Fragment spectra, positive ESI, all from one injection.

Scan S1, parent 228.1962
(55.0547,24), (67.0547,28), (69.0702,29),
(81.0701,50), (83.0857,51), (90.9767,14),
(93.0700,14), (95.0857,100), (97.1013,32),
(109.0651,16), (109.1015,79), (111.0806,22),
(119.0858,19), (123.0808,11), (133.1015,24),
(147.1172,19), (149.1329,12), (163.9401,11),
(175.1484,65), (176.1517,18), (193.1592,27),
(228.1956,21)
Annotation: Composition C13H26NO2+; not identified further. Likely class: Fatty Acyls. (p = 1.00). RT 240 s.
Assigned peaks: 55.0547 = C4H7+; 67.0547 = C5H7+; 69.0702 = C5H9+; 81.0701 = C6H9+; 83.0857 = C6H11+; 93.0700 = C7H9+; 95.0857 = C7H11+; 97.1013 = C7H13+; 109.0651 = C7H9O+; 109.1015 = C8H13+; 111.0806 = C7H11O+; 119.0858 = C9H11+; 123.0808 = C8H11O+; 133.1015 = C10H13+; 147.1172 = C11H15+; 149.1329 = C11H17+; 175.1484 = C13H19+; 193.1592 = C13H21O+; 228.1956 = C13H26NO2+ precursor

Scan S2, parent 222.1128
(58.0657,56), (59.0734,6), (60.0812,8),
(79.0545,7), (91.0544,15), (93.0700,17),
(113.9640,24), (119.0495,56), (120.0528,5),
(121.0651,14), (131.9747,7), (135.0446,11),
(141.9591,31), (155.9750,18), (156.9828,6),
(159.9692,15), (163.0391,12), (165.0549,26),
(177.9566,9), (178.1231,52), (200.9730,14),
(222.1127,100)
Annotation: Composition C12H16NO3+; not identified further. (p = 1.00). RT 244 s.
Assigned peaks: 58.0657 = C3H8N+; 60.0812 = C3H10N+; 79.0545 = C6H7+; 91.0544 = C7H7+; 93.0700 = C7H9+; 119.0495 = C8H7O+; 121.0651 = C8H9O+; 135.0446 = C8H7O2+; 163.0391 = C9H7O3+; 165.0549 = C9H9O3+; 178.1231 = C11H16NO+; 222.1127 = C12H16NO3+ precursor

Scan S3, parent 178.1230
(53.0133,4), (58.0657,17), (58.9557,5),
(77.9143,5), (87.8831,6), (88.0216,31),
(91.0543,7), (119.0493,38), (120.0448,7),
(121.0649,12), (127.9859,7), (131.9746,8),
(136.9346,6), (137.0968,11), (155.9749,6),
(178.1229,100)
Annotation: Composition C11H16NO+; not identified further. (p = 0.99). RT 248 s.
Candidates for C11H16NO [M]+, with the chance of each: (2-formylphenyl)methyl-trimethylazanium, C[N+](C)(C)Cc1ccccc1C=O 0.19; [(E)-2-(4-hydroxyphenyl)ethenyl]-trimethylazanium, C[N+](C)(C)C=Cc1ccc(O)cc1 0.09; (3-formylphenyl)methyl-trimethylazanium, C[N+](C)(C)Cc1cccc(C=O)c1 0.05; trimethyl(phenacyl)azanium, C[N+](C)(C)CC(=O)c1ccccc1 0.04; something else 0.63
Assigned peaks: 58.0657 = C3H8N+; 91.0543 = C7H7+; 119.0493 = C8H7O+; 120.0448 = C7H6NO+; 121.0649 = C8H9O+; 137.0968 = C9H13O+; 178.1229 = C11H16NO+ precursor

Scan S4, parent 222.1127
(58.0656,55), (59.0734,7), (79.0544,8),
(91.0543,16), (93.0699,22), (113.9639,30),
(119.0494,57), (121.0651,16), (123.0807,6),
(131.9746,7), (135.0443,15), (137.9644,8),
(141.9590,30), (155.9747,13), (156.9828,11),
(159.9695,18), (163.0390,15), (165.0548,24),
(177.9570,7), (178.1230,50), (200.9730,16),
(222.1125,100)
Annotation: Composition C12H16NO3+; not identified further. (p = 1.00). RT 254 s.
Assigned peaks: 58.0656 = C3H8N+; 79.0544 = C6H7+; 91.0543 = C7H7+; 93.0699 = C7H9+; 119.0494 = C8H7O+; 121.0651 = C8H9O+; 123.0807 = C8H11O+; 135.0443 = C8H7O2+; 163.0390 = C9H7O3+; 165.0548 = C9H9O3+; 178.1230 = C11H16NO+; 222.1125 = C12H16NO3+ precursor

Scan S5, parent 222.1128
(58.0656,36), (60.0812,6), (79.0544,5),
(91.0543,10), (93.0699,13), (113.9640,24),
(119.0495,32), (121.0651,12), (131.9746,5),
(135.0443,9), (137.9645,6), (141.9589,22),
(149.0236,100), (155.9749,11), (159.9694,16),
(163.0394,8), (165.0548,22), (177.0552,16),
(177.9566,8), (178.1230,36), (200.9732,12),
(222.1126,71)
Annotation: Composition C12H16NO3+; not identified further. (p = 1.00). RT 265 s.
Candidates for C12H16NO3 [M]+, with the chance of each: C[N+](C)(C)CC(=O)c1ccc(C(=O)O)cc1 (in silico) 0.10; [2-(1,3-benzodioxol-5-yl)-2-oxoethyl]-trimethylazanium, C[N+](C)(C)CC(=O)c1ccc2c(c1)OCO2 0.03; something else 0.87
Assigned peaks: 58.0656 = C3H8N+; 60.0812 = C3H10N+; 79.0544 = C6H7+; 91.0543 = C7H7+; 93.0699 = C7H9+; 119.0495 = C8H7O+; 121.0651 = C8H9O+; 135.0443 = C8H7O2+; 149.0236 = C8H5O3+; 163.0394 = C9H7O3+; 165.0548 = C9H9O3+; 177.0552 = C10H9O3+; 178.1230 = C11H16NO+; 222.1126 = C12H16NO3+ precursor

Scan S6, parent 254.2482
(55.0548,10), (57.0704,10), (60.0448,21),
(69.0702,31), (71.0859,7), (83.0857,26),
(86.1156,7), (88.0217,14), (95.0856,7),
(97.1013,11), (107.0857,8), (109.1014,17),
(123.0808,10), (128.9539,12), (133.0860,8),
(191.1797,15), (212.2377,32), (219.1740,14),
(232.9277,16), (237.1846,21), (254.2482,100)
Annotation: Composition C16H32NO+; not identified further. (p = 0.98). RT 270 s.
Assigned peaks: 55.0548 = C4H7+; 57.0704 = C4H9+; 60.0448 = C2H6NO+; 69.0702 = C5H9+; 71.0859 = C5H11+; 83.0857 = C6H11+; 95.0856 = C7H11+; 97.1013 = C7H13+; 107.0857 = C8H11+; 109.1014 = C8H13+; 123.0808 = C8H11O+; 191.1797 = C14H23+; 212.2377 = C14H30N+; 254.2482 = C16H32NO+ precursor

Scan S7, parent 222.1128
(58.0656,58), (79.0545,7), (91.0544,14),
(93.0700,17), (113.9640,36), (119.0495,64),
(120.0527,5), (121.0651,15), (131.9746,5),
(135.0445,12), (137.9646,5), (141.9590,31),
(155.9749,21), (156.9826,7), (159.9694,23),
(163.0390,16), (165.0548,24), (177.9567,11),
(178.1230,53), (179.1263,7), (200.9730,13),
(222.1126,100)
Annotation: Composition C12H16NO3+; not identified further. (p = 1.00). RT 275 s.
Assigned peaks: 58.0656 = C3H8N+; 79.0545 = C6H7+; 91.0544 = C7H7+; 93.0700 = C7H9+; 119.0495 = C8H7O+; 121.0651 = C8H9O+; 135.0445 = C8H7O2+; 163.0390 = C9H7O3+; 165.0548 = C9H9O3+; 178.1230 = C11H16NO+; 222.1126 = C12H16NO3+ precursor

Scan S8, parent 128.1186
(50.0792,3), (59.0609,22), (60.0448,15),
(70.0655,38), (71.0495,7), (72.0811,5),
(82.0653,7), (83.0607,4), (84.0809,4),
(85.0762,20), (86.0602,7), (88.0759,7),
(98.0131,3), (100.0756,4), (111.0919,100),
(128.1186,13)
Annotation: Composition C6H14N3+; not identified further. (p = 1.00). RT 405 s.
Candidates for C6H13N3 [M+H]+, with the chance of each: 2-(2-methyl-4,5-dihydroimidazol-1-yl)ethanamine, CC1=NCCN1CCN 0.10; something else 0.90
Assigned peaks: 59.0609 = C2H7N2+; 70.0655 = C4H8N+; 72.0811 = C4H10N+; 82.0653 = C5H8N+; 83.0607 = C4H7N2+; 85.0762 = C4H9N2+; 111.0919 = C6H11N2+; 128.1186 = C6H14N3+ precursor

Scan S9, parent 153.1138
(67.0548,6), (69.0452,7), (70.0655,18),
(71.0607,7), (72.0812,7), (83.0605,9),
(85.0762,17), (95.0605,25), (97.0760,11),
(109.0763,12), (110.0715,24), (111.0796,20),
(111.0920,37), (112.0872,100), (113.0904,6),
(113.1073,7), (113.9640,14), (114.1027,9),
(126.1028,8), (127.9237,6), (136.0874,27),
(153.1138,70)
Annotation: Composition C7H13N4+; not identified further. (p = 1.00). RT 413 s.
Assigned peaks: 67.0548 = C5H7+; 69.0452 = C3H5N2+; 70.0655 = C4H8N+; 71.0607 = C3H7N2+; 72.0812 = C4H10N+; 83.0605 = C4H7N2+; 85.0762 = C4H9N2+; 95.0605 = C5H7N2+; 97.0760 = C5H9N2+; 109.0763 = C6H9N2+; 110.0715 = C5H8N3+; 111.0920 = C6H11N2+; 112.0872 = C5H10N3+; 113.1073 = C6H13N2+; 114.1027 = C5H12N3+; 126.1028 = C6H12N3+; 136.0874 = C7H10N3+; 153.1138 = C7H13N4+ precursor

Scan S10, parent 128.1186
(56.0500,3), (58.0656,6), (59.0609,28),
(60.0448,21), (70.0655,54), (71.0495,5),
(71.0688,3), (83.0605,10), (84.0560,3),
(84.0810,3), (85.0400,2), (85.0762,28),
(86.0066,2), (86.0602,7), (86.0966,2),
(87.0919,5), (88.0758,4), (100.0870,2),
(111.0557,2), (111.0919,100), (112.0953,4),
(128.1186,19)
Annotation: Composition C6H14N3+; not identified further. (p = 1.00). RT 418 s.
Candidates for C6H13N3 [M+H]+, with the chance of each: 2-(2-methyl-4,5-dihydroimidazol-1-yl)ethanamine, CC1=NCCN1CCN 0.10; something else 0.90
Assigned peaks: 58.0656 = C3H8N+; 59.0609 = C2H7N2+; 70.0655 = C4H8N+; 83.0605 = C4H7N2+; 85.0762 = C4H9N2+; 87.0919 = C4H11N2+; 111.0919 = C6H11N2+; 128.1186 = C6H14N3+ precursor

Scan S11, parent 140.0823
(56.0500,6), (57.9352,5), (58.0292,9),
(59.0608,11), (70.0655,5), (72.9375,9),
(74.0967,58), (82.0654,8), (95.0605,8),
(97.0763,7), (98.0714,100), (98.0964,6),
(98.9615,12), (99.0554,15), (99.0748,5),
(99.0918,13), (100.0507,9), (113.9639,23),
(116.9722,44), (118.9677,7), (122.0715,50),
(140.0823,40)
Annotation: C6H10N3O+; most likely C6H9N3O as [M+H]+. No structure assigned. (p = 0.90). RT 423 s.
Assigned peaks: 56.0500 = C3H6N+; 58.0292 = C2H4NO+; 59.0608 = C2H7N2+; 70.0655 = C4H8N+; 82.0654 = C5H8N+; 95.0605 = C5H7N2+; 97.0763 = C5H9N2+; 98.0714 = C4H8N3+; 99.0554 = C4H7N2O+; 100.0507 = C3H6N3O+; 122.0715 = C6H8N3+; 140.0823 = C6H10N3O+ precursor

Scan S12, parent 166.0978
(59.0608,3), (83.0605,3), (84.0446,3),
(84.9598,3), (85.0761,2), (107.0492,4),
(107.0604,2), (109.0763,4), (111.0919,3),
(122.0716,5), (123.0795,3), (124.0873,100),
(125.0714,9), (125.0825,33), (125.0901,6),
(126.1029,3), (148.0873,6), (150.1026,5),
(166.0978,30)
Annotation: C8H12N3O+; most likely C8H11N3O as [M+H]+. No structure assigned. (p = 0.90). RT 425 s.
Candidates for C8H11N3O [M+H]+, with the chance of each: N-(2,5-dimethylpyrimidin-4-yl)acetamide, CC(=O)Nc1nc(C)ncc1C (in silico) 0.09; CC(=O)Nc1cnc(C)nc1C (in silico) 0.04; CC(=O)Nc1nc(C)cnc1C (in silico) 0.04; something else 0.83
Assigned peaks: 109.0763 = C6H9N2+; 122.0716 = C6H8N3+; 124.0873 = C6H10N3+; 125.0714 = C6H9N2O+; 148.0873 = C8H10N3+; 166.0978 = C8H12N3O+ precursor

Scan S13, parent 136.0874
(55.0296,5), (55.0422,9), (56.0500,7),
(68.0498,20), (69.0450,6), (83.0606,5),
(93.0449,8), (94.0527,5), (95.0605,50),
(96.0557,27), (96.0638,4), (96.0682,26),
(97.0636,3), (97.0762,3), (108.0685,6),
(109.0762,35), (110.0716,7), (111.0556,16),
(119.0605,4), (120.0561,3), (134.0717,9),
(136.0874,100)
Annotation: Composition C7H10N3+; not identified further. (p = 0.94). RT 426 s.
Assigned peaks: 55.0296 = C2H3N2+; 56.0500 = C3H6N+; 68.0498 = C4H6N+; 69.0450 = C3H5N2+; 83.0606 = C4H7N2+; 93.0449 = C5H5N2+; 94.0527 = C5H6N2+•; 95.0605 = C5H7N2+; 96.0557 = C4H6N3+; 97.0762 = C5H9N2+; 108.0685 = C6H8N2+•; 109.0762 = C6H9N2+; 110.0716 = C5H8N3+; 119.0605 = C7H7N2+; 120.0561 = C6H6N3+; 136.0874 = C7H10N3+ precursor

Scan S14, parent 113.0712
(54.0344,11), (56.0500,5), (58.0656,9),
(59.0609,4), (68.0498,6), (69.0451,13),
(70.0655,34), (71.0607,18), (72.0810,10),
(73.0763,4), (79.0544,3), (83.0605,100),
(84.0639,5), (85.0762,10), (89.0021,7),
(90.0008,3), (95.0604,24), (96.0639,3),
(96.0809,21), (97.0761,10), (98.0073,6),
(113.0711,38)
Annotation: C5H9N2O+; most likely C5H8N2O as [M+H]+. No structure assigned. (p = 0.77). RT 427 s.
Assigned peaks: 54.0344 = C3H4N+; 56.0500 = C3H6N+; 58.0656 = C3H8N+; 59.0609 = C2H7N2+; 68.0498 = C4H6N+; 69.0451 = C3H5N2+; 70.0655 = C4H8N+; 71.0607 = C3H7N2+; 83.0605 = C4H7N2+; 85.0762 = C4H9N2+; 95.0604 = C5H7N2+; 113.0711 = C5H9N2O+ precursor

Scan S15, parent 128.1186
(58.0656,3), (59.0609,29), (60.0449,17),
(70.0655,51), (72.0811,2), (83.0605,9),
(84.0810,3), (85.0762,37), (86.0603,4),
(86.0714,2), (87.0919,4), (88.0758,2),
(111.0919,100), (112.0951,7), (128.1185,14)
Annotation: Composition C6H14N3+; not identified further. (p = 1.00). RT 428 s.
Candidates for C6H13N3 [M+H]+, with the chance of each: 2-(2-methyl-4,5-dihydroimidazol-1-yl)ethanamine, CC1=NCCN1CCN 0.10; something else 0.90
Assigned peaks: 59.0609 = C2H7N2+; 70.0655 = C4H8N+; 83.0605 = C4H7N2+; 85.0762 = C4H9N2+; 87.0919 = C4H11N2+; 111.0919 = C6H11N2+; 128.1185 = C6H14N3+ precursor

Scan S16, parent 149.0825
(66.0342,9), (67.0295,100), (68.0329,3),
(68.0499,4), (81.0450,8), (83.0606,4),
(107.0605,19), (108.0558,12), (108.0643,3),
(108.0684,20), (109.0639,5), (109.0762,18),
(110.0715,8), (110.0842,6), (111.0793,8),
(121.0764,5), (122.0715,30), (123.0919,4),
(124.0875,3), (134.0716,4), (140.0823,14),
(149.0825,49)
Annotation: Composition C7H9N4+; not identified further. (p = 1.00). RT 429 s.
Assigned peaks: 66.0342 = C4H4N+; 67.0295 = C3H3N2+; 81.0450 = C4H5N2+; 107.0605 = C6H7N2+; 108.0558 = C5H6N3+; 108.0684 = C6H8N2+•; 109.0762 = C6H9N2+; 110.0715 = C5H8N3+; 122.0715 = C6H8N3+; 149.0825 = C7H9N4+ precursor

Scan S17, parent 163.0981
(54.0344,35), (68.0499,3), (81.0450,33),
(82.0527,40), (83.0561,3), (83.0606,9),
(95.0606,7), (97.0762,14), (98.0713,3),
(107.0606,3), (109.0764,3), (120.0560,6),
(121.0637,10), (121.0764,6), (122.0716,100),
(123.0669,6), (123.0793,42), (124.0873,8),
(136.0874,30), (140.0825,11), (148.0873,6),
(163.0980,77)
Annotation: Composition C8H11N4+; not identified further. (p = 1.00). RT 432 s.
Assigned peaks: 54.0344 = C3H4N+; 81.0450 = C4H5N2+; 83.0606 = C4H7N2+; 95.0606 = C5H7N2+; 97.0762 = C5H9N2+; 120.0560 = C6H6N3+; 121.0764 = C7H9N2+; 122.0716 = C6H8N3+; 123.0669 = C5H7N4+; 123.0793 = C6H9N3+•; 124.0873 = C6H10N3+; 136.0874 = C7H10N3+; 163.0980 = C8H11N4+ precursor

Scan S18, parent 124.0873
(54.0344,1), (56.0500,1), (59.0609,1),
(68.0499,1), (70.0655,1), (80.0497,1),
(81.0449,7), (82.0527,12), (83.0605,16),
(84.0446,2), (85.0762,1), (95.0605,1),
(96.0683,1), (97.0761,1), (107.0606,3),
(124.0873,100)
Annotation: Composition C6H10N3+; not identified further. (p = 1.00). RT 433 s.
Assigned peaks: 54.0344 = C3H4N+; 56.0500 = C3H6N+; 59.0609 = C2H7N2+; 68.0499 = C4H6N+; 80.0497 = C5H6N+; 81.0449 = C4H5N2+; 83.0605 = C4H7N2+; 85.0762 = C4H9N2+; 95.0605 = C5H7N2+; 97.0761 = C5H9N2+; 107.0606 = C6H7N2+; 124.0873 = C6H10N3+ precursor

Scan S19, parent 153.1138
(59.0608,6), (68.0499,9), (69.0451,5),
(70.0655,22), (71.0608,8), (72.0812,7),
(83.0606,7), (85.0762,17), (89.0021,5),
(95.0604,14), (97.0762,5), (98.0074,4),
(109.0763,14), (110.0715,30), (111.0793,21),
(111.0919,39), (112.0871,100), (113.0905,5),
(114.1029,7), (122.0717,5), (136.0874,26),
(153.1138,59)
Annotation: Composition C7H13N4+; not identified further. (p = 1.00). RT 433 s.
Assigned peaks: 59.0608 = C2H7N2+; 68.0499 = C4H6N+; 69.0451 = C3H5N2+; 70.0655 = C4H8N+; 71.0608 = C3H7N2+; 72.0812 = C4H10N+; 83.0606 = C4H7N2+; 85.0762 = C4H9N2+; 95.0604 = C5H7N2+; 97.0762 = C5H9N2+; 109.0763 = C6H9N2+; 110.0715 = C5H8N3+; 111.0919 = C6H11N2+; 112.0871 = C5H10N3+; 114.1029 = C5H12N3+; 122.0717 = C6H8N3+; 136.0874 = C7H10N3+; 153.1138 = C7H13N4+ precursor

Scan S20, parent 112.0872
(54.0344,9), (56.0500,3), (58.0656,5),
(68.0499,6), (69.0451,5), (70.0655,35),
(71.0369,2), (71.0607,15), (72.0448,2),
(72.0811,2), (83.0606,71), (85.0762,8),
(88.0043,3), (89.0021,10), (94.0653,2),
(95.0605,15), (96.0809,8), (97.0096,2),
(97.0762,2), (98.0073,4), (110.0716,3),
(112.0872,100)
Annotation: Composition C5H10N3+; not identified further. (p = 1.00). RT 435 s.
Assigned peaks: 54.0344 = C3H4N+; 58.0656 = C3H8N+; 68.0499 = C4H6N+; 69.0451 = C3H5N2+; 70.0655 = C4H8N+; 71.0607 = C3H7N2+; 83.0606 = C4H7N2+; 85.0762 = C4H9N2+; 95.0605 = C5H7N2+; 112.0872 = C5H10N3+ precursor

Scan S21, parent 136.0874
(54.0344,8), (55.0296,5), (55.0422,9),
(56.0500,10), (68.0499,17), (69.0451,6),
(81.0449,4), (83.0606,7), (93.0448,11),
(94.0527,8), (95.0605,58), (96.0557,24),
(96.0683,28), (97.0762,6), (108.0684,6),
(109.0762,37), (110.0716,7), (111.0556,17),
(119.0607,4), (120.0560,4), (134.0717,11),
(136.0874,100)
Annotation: Composition C7H10N3+; not identified further. (p = 0.94). RT 437 s.
Assigned peaks: 54.0344 = C3H4N+; 55.0296 = C2H3N2+; 56.0500 = C3H6N+; 68.0499 = C4H6N+; 69.0451 = C3H5N2+; 81.0449 = C4H5N2+; 83.0606 = C4H7N2+; 93.0448 = C5H5N2+; 94.0527 = C5H6N2+•; 95.0605 = C5H7N2+; 96.0557 = C4H6N3+; 97.0762 = C5H9N2+; 109.0762 = C6H9N2+; 110.0716 = C5H8N3+; 119.0607 = C7H7N2+; 120.0560 = C6H6N3+; 136.0874 = C7H10N3+ precursor

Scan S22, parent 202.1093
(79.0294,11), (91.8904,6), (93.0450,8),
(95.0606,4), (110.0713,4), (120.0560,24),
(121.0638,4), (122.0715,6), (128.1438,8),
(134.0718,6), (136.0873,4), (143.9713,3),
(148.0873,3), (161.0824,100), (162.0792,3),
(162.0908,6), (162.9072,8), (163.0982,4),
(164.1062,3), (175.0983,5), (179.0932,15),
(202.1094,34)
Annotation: Composition C10H12N5+; not identified further. (p = 0.99). RT 438 s.
Assigned peaks: 79.0294 = C4H3N2+; 93.0450 = C5H5N2+; 95.0606 = C5H7N2+; 120.0560 = C6H6N3+; 122.0715 = C6H8N3+; 134.0718 = C7H8N3+; 136.0873 = C7H10N3+; 161.0824 = C8H9N4+; 175.0983 = C9H11N4+; 202.1094 = C10H12N5+ precursor

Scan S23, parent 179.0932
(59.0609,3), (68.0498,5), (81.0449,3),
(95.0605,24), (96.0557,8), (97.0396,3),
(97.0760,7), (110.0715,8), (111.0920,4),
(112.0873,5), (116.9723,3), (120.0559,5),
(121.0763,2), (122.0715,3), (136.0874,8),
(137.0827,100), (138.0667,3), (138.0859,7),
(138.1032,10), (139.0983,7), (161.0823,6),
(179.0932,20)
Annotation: Composition C8H11N4O+; not identified further. (p = 0.96). RT 439 s.
Assigned peaks: 68.0498 = C4H6N+; 95.0605 = C5H7N2+; 96.0557 = C4H6N3+; 97.0760 = C5H9N2+; 110.0715 = C5H8N3+; 112.0873 = C5H10N3+; 120.0559 = C6H6N3+; 136.0874 = C7H10N3+; 137.0827 = C6H9N4+; 161.0823 = C8H9N4+; 179.0932 = C8H11N4O+ precursor

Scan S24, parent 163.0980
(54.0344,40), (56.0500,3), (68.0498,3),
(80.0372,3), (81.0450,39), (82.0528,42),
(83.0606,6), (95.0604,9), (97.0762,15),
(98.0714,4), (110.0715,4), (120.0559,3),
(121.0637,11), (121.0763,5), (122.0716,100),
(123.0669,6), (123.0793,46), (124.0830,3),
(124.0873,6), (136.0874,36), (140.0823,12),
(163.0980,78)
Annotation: Composition C8H11N4+; not identified further. (p = 1.00). RT 442 s.
Assigned peaks: 54.0344 = C3H4N+; 81.0450 = C4H5N2+; 83.0606 = C4H7N2+; 95.0604 = C5H7N2+; 97.0762 = C5H9N2+; 110.0715 = C5H8N3+; 121.0637 = C6H7N3+•; 121.0763 = C7H9N2+; 122.0716 = C6H8N3+; 123.0669 = C5H7N4+; 123.0793 = C6H9N3+•; 124.0873 = C6H10N3+; 136.0874 = C7H10N3+; 163.0980 = C8H11N4+ precursor

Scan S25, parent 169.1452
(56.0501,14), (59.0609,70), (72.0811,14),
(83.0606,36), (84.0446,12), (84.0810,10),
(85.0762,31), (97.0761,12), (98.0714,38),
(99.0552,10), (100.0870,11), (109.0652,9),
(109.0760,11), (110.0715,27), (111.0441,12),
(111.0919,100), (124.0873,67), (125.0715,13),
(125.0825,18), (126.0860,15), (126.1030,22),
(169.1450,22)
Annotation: Composition C8H17N4+; not identified further. (p = 0.99). RT 442 s.
Assigned peaks: 56.0501 = C3H6N+; 59.0609 = C2H7N2+; 72.0811 = C4H10N+; 83.0606 = C4H7N2+; 84.0810 = C5H10N+; 85.0762 = C4H9N2+; 97.0761 = C5H9N2+; 98.0714 = C4H8N3+; 100.0870 = C4H10N3+; 109.0760 = C6H9N2+; 110.0715 = C5H8N3+; 111.0919 = C6H11N2+; 124.0873 = C6H10N3+; 125.0825 = C5H9N4+; 126.1030 = C6H12N3+; 169.1450 = C8H17N4+ precursor
